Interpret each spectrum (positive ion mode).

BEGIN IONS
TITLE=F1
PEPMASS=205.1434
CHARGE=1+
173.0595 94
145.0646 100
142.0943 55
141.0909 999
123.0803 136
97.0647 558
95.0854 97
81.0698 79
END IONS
Ion C10H21O4+, likely [M+H]+ of C10H20O4; structure open. Confidence 0.98. Observed at 3.0 min.
Fragment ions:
  141.0909: C8H13O2+ loss of C2H8O2
  123.0803: C8H11O+ loss of C2H10O3
  97.0647: C6H9O+
  95.0854: C7H11+
  81.0698: C6H9+

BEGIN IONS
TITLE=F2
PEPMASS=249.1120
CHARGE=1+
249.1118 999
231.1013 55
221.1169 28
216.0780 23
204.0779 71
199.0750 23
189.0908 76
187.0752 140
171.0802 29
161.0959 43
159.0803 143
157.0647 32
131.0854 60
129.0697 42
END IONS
Ion formula C14H17O4+; adduct and structure open. Confidence 1.00. Observed at 3.0 min.
Fragment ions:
  249.1118: C14H17O4+ (precursor)
  231.1013: C14H15O3+ loss of H2O
  221.1169: C13H17O3+ loss of CO
  216.0780: C13H12O3+•
  204.0779: C12H12O3+•
  199.0750: C13H11O2+ loss of CH6O2
  189.0908: C12H13O2+ loss of C2H4O2
  187.0752: C12H11O2+ loss of C2H6O2
  171.0802: C12H11O+ loss of C2H6O3
  161.0959: C11H13O+ loss of C3H4O3
  159.0803: C11H11O+ loss of C3H6O3
  157.0647: C11H9O+ loss of C3H8O3
  131.0854: C10H11+
  129.0697: C10H9+

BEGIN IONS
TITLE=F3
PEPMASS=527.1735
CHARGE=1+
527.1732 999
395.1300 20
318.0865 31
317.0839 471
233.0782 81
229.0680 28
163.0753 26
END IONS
Ion C22H32NaO13+, likely [M+Na]+ of C22H32O13; structure open. Confidence 0.99. Observed at 2.9 min.
Fragment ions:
  527.1732: C22H32NaO13+ (precursor)
  395.1300: C17H24NaO9+
  317.0839: C11H18NaO9+
  233.0782: C11H14NaO4+
  229.0680: C8H14NaO6+
  163.0753: C10H11O2+
Possible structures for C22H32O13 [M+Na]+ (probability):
  COc1cc(C=CCO)cc(OC)c1OC1OC(COC2OCC(O)(CO)C2O)C(O)C(O)C1O (0.18)
  none of these (0.82)

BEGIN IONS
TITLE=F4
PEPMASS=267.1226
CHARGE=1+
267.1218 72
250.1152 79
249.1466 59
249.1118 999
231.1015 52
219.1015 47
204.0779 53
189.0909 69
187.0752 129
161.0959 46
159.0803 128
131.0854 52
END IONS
Ion C14H19O5+, likely [M+H]+ of C14H18O5; structure open. Confidence 0.94. Observed at 3.0 min.
Fragment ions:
  267.1218: C14H19O5+ (precursor)
  249.1118: C14H17O4+ loss of H2O
  231.1015: C14H15O3+ loss of 2 H2O
  219.1015: C13H15O3+ loss of CH4O2
  189.0909: C12H13O2+ loss of C2H6O3
  187.0752: C12H11O2+ loss of C2H8O3
  161.0959: C11H13O+
  159.0803: C11H11O+
  131.0854: C10H11+

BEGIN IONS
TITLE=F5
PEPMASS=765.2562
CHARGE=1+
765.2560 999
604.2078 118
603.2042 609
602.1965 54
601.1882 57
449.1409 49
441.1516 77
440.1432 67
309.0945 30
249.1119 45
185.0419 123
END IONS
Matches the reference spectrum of Eleutheroside E. Formula C34H46O18, ion [M+Na]+, structure COc1cc(C2OCC3C(c4cc(OC)c(OC5OC(CO)C(O)C(O)C5O)c(OC)c4)OCC23)cc(OC)c1OC1OC(CO)C(O)C(O)C1O. A positional isomer or stereoisomer could give the same spectrum. Class: Lignan glycosides. Observed at 3.0 min.
Fragment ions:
  765.2560: C34H46NaO18+ (precursor)
  603.2042: C28H36NaO13+
  601.1882: C28H34NaO13+
  449.1409: C20H26NaO10+
  441.1516: C22H26NaO8+
  440.1432: C22H25NaO8+•
  185.0419: C6H10NaO5+

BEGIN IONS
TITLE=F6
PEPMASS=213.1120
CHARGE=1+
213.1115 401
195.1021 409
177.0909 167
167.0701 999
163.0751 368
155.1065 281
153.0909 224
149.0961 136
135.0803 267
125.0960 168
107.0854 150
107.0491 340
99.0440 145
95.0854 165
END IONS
Ion formula C11H17O4+; adduct and structure open. Confidence 0.99. Observed at 2.9 min.
Fragment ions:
  213.1115: C11H17O4+ (precursor)
  195.1021: C11H15O3+ loss of H2O
  177.0909: C11H13O2+ loss of 2 H2O
  167.0701: C9H11O3+ loss of C2H6O
  163.0751: C10H11O2+ loss of CH6O2
  155.1065: C9H15O2+ loss of C2H2O2
  153.0909: C9H13O2+ loss of C2H4O2
  149.0961: C10H13O+ loss of CH2O2 + H2O
  135.0803: C9H11O+ loss of C2H6O3
  125.0960: C8H13O+ loss of C3H4O3
  107.0854: C8H11+
  107.0491: C7H7O+
  99.0440: C5H7O2+
  95.0854: C7H11+

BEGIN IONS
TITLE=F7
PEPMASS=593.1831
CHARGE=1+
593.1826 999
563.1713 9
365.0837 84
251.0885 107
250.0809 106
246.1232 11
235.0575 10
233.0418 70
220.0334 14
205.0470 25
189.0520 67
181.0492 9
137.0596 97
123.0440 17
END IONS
Ion C26H34NaO14+, likely [M+Na]+ of C26H34O14; structure open. Confidence 0.99. Observed at 2.9 min.
Fragment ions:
  593.1826: C26H34NaO14+ (precursor)
  563.1713: C25H32NaO13+ loss of CH2O
  365.0837: C15H18NaO9+
  251.0885: C11H16NaO5+
  250.0809: C11H15NaO5+•
  246.1232: C13H19NaO3+•
  235.0575: C10H12NaO5+
  233.0418: C10H10NaO5+
  220.0334: C9H9NaO5+•
  205.0470: C9H10NaO4+
  189.0520: C9H10NaO3+
  181.0492: C9H9O4+
  137.0596: C8H9O2+
  123.0440: C7H7O2+
Possible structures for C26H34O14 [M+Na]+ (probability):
  COc1cc(C(=O)OCC2OC(Oc3c(OC)cc(CC(O)CO)cc3OC)C(O)C(O)C2O)cc(OC)c1O (in silico) (0.16)
  none of these (0.84)

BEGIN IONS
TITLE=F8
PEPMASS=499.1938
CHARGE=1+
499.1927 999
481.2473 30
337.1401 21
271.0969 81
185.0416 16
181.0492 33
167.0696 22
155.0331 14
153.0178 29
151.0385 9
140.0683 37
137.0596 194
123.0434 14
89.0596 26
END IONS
Ion C25H32NaO9+, likely [M+Na]+ of C25H32O9; structure open. Confidence 0.95. Observed at 3.0 min.
Fragment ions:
  499.1927: C25H32NaO9+ (precursor)
  337.1401: C19H22NaO4+
  271.0969: C16H15O4+
  185.0416: C6H10NaO5+
  181.0492: C9H9O4+
  167.0696: C9H11O3+
  155.0331: C7H7O4+
  153.0178: C7H5O4+
  151.0385: C8H7O3+
  137.0596: C8H9O2+
  123.0434: C7H7O2+
  89.0596: C4H9O2+

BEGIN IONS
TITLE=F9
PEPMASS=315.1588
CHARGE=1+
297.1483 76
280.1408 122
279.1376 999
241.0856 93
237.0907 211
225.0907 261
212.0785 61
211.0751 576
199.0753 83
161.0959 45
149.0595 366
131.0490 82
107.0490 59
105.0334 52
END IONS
Ion formula C19H23O4+; adduct and structure open. Confidence 1.00. Observed at 3.0 min.
Fragment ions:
  297.1483: C19H21O3+ loss of H2O
  279.1376: C19H19O2+ loss of 2 H2O
  241.0856: C15H13O3+ loss of C4H10O
  237.0907: C16H13O2+ loss of C3H10O2
  225.0907: C15H13O2+ loss of C4H10O2
  211.0751: C14H11O2+
  199.0753: C13H11O2+
  161.0959: C11H13O+
  149.0595: C9H9O2+
  131.0490: C9H7O+
  107.0490: C7H7O+
  105.0334: C7H5O+

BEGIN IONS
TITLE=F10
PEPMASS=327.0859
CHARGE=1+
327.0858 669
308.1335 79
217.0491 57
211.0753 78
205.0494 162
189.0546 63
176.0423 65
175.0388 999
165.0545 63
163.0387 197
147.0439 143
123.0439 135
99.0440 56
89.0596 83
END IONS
Ion formula C18H15O6+; adduct and structure open. Likely class: Flavonoids. Confidence 1.00. Observed at 3.0 min.
Fragment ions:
  327.0858: C18H15O6+ (precursor)
  217.0491: C12H9O4+
  211.0753: C14H11O2+
  205.0494: C11H9O4+
  189.0546: C11H9O3+
  175.0388: C10H7O3+
  165.0545: C9H9O3+
  163.0387: C9H7O3+
  147.0439: C9H7O2+
  123.0439: C7H7O2+
  99.0440: C5H7O2+

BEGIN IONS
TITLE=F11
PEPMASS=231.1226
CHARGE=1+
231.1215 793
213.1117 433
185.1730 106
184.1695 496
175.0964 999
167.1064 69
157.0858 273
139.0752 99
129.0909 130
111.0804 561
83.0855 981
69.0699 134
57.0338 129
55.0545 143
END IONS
Ion C11H19O5+, likely [M+H]+ of C11H18O5; structure open. Confidence 0.80. Observed at 2.8 min.
Fragment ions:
  231.1215: C11H19O5+ (precursor)
  213.1117: C11H17O4+ loss of H2O
  175.0964: C8H15O4+ loss of C3H4O
  167.1064: C10H15O2+ loss of CH2O2 + H2O
  157.0858: C8H13O3+ loss of C3H6O2
  139.0752: C8H11O2+ loss of C3H8O3
  129.0909: C7H13O2+
  111.0804: C7H11O+
  83.0855: C6H11+
  69.0699: C5H9+
  57.0338: C3H5O+
  55.0545: C4H7+
Possible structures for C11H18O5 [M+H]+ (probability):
  8-(oxiran-2-ylmethoxy)-8-oxooctanoic acid, O=C(O)CCCCCCC(=O)OCC1CO1 (0.23)
  none of these (0.77)

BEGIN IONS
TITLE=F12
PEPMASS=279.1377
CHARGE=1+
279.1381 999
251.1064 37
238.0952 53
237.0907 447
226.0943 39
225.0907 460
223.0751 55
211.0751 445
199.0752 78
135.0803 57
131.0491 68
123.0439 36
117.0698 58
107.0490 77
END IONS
Ion formula C19H19O2+; adduct and structure open. Confidence 0.99. Observed at 3.0 min.
Fragment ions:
  279.1381: C19H19O2+ (precursor)
  251.1064: C17H15O2+ loss of C2H4
  237.0907: C16H13O2+ loss of C3H6
  225.0907: C15H13O2+ loss of C4H6
  223.0751: C15H11O2+ loss of C4H8
  211.0751: C14H11O2+ loss of C5H8
  199.0752: C13H11O2+ loss of C6H8
  135.0803: C9H11O+
  131.0491: C9H7O+
  123.0439: C7H7O2+
  117.0698: C9H9+
  107.0490: C7H7O+

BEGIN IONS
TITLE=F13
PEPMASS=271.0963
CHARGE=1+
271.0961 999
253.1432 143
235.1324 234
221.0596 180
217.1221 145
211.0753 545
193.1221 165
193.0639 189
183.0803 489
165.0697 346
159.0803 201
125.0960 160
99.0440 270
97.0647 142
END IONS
Ion formula C16H15O4+; adduct and structure open. Confidence 1.00. Observed at 2.9 min.
Fragment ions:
  271.0961: C16H15O4+ (precursor)
  221.0596: C15H9O2+ loss of CH6O2
  211.0753: C14H11O2+ loss of C2H4O2
  193.0639: C14H9O+ loss of C2H6O3
  183.0803: C13H11O+ loss of C3H4O3
  165.0697: C13H9+
  159.0803: C11H11O+
  99.0440: C5H7O2+
  97.0647: C6H9O+

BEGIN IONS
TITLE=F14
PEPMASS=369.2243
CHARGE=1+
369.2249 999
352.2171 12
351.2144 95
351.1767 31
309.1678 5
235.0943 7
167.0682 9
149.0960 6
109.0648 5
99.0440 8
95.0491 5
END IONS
Ion C18H34NaO6+, likely [M+Na]+ of C18H34O6; structure open. Confidence 0.97. Observed at 2.8 min.
Fragment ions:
  369.2249: C18H34NaO6+ (precursor)
  351.2144: C18H32NaO5+ loss of H2O
  309.1678: C15H26NaO5+ loss of C3H8O
  167.0682: C7H12NaO3+
  149.0960: C10H13O+
  109.0648: C7H9O+
  99.0440: C5H7O2+
  95.0491: C6H7O+
Possible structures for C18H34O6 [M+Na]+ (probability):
  Phloionic acid, O=C(O)CCCCCCCC(O)C(O)CCCCCCCC(=O)O (0.14)
  13-(2,3-dihydroxycyclopentyl)-6,7-dihydroxytridecanoic acid, O=C(O)CCCCC(O)C(O)CCCCCCC1CCC(O)C1O (0.03)
  none of these (0.83)

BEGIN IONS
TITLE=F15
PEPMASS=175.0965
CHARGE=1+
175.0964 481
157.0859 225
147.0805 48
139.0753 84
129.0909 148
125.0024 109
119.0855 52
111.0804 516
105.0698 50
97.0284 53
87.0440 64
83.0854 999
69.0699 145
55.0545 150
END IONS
Ion formula C8H15O4+; adduct and structure open. Likely class: Fatty Acyls. Confidence 1.00. May be an in-source fragment of F11. Observed at 2.9 min.
Fragment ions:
  175.0964: C8H15O4+ (precursor)
  157.0859: C8H13O3+ loss of H2O
  139.0753: C8H11O2+ loss of 2 H2O
  129.0909: C7H13O2+ loss of CH2O2
  111.0804: C7H11O+ loss of CH2O2 + H2O
  97.0284: C5H5O2+ loss of C3H10O2
  87.0440: C4H7O2+ loss of C4H8O2
  83.0854: C6H11+ loss of C2H4O4
  69.0699: C5H9+
  55.0545: C4H7+

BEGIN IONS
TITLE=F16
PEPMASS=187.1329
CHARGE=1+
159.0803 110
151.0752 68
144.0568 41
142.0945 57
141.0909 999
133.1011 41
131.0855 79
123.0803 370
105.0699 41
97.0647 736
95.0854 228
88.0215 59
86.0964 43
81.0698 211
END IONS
Ion C10H19O3+, likely [M+H]+ of C10H18O3; structure open. Confidence 0.93. Observed at 3.0 min.
Fragment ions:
  141.0909: C8H13O2+ loss of C2H6O
  133.1011: C10H13+ loss of 3 H2O
  123.0803: C8H11O+ loss of C2H8O2
  105.0699: C8H9+ loss of C2H10O3
  97.0647: C6H9O+ loss of C4H10O2
  95.0854: C7H11+ loss of C3H8O3
  81.0698: C6H9+
Possible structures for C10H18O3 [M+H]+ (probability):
  ethyl 3-(oxan-3-yl)propanoate, CCOC(=O)CCC1CCCOC1 (0.09)
  ethyl 2-(2-methyloxan-4-yl)acetate, CCOC(=O)CC1CCOC(C)C1 (0.04)
  none of these (0.87)

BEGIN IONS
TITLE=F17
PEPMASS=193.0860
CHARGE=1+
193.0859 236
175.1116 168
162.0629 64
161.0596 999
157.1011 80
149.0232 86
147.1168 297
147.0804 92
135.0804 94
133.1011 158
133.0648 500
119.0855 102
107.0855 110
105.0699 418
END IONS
Ion formula C11H13O3+; adduct and structure open. Confidence 1.00. Observed at 2.8 min.
Fragment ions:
  193.0859: C11H13O3+ (precursor)
  161.0596: C10H9O2+ loss of CH4O
  149.0232: C8H5O3+ loss of C3H8
  147.0804: C10H11O+ loss of CH2O2
  135.0804: C9H11O+ loss of C2H2O2
  133.0648: C9H9O+ loss of C2H4O2
  119.0855: C9H11+ loss of C2H2O3
  107.0855: C8H11+ loss of C3H2O3
  105.0699: C8H9+ loss of C3H4O3

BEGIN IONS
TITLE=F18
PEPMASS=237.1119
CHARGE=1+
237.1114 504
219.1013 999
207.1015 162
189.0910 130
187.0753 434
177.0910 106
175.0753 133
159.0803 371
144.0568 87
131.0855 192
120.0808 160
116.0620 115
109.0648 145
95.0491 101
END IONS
Best formula C13H16O4 as [M+H]+; not identified further. Observed at 3.0 min.
Fragment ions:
  237.1114: C13H17O4+ (precursor)
  219.1013: C13H15O3+ loss of H2O
  207.1015: C12H15O3+ loss of CH2O
  189.0910: C12H13O2+ loss of CH4O2
  187.0753: C12H11O2+ loss of CH6O2
  177.0910: C11H13O2+ loss of C2H4O2
  175.0753: C11H11O2+ loss of C2H6O2
  159.0803: C11H11O+ loss of C2H6O3
  131.0855: C10H11+
  116.0620: C9H8+•
  109.0648: C7H9O+
  95.0491: C6H7O+

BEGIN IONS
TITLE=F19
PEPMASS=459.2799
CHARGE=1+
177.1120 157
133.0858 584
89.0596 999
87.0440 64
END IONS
C20H42O11, seen as [M+H]+; assigned to decaethylene glycol, OCCOCCOCCOCCOCCOCCOCCOCCOCCOCCO. Likely class: Organooxygen compounds. Confidence 0.91. Observed at 3.0 min.
Fragment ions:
  177.1120: C8H17O4+
  133.0858: C6H13O3+
  89.0596: C4H9O2+
  87.0440: C4H7O2+
Possible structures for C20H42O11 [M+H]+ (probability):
  decaethylene glycol, OCCOCCOCCOCCOCCOCCOCCOCCOCCOCCO (0.91)
  none of these (0.09)

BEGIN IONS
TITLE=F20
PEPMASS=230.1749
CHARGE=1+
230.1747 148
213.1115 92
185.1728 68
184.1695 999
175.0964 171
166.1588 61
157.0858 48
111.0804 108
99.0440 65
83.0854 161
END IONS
Ion C12H24NO3+, likely [M+H]+ of C12H23NO3; structure open. Likely class: Carboxylic acids and derivatives. Confidence 0.96. Observed at 2.9 min.
Fragment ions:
  230.1747: C12H24NO3+ (precursor)
  184.1695: C11H22NO+ loss of CH2O2
  166.1588: C11H20N+ loss of CH2O2 + H2O
  157.0858: C8H13O3+ loss of C4H11N
  111.0804: C7H11O+
  99.0440: C5H7O2+
  83.0854: C6H11+

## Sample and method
Source given for the study: built environment
MS platform: Q Exactive
Setting: teaching building
Extract: 50% ethanol
Surface location: Table
Method: C18 positive ESI Q Exactive Plus
Material: wood surface swab
Study: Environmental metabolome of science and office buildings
Tags: built environment
